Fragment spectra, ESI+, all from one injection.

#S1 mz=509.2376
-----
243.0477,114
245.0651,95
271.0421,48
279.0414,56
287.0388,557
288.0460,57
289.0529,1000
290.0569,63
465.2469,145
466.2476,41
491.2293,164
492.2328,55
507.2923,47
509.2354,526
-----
Likely formula C24H38O10 ([M+Na]+, ion C24H38NaO10+). Estimated probability 0.96. RT = 5.1 min

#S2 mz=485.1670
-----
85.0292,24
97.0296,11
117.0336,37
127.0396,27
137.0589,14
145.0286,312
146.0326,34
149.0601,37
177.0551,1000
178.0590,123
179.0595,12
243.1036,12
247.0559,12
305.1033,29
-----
Ion formula C22H29O12+; adduct and structure open. Estimated probability 0.99. RT = 5.2 min

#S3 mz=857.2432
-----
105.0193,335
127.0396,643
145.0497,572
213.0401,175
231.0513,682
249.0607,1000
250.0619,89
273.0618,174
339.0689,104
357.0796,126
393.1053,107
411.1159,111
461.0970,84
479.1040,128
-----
Not annotated. RT = 5.7 min

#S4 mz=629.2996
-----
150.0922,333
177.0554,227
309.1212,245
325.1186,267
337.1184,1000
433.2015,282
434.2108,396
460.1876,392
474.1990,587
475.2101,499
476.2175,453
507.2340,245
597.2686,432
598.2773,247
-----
Unknown. RT = 5.9 min

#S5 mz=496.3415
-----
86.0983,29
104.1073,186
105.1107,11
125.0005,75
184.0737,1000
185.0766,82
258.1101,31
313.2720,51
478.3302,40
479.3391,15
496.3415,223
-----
Level 3: LPC 16:0 | C24H50NO7P | [M+H]+. RT = 7.0 min

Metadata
Source given for the study: food metagenome
Acquired on: maXis
Preparation in this study: Standard ethanol extraction; C18 reversed-phase UHPLC; Bruker maXis Impact Q-TOF, positive polarity LC-MS/MS.
Method: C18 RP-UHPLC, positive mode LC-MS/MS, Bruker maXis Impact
Material: mini orange bell pepper
Extract: ethanol
Dataset: GFOP - Food - Plate2 fruit vegetable
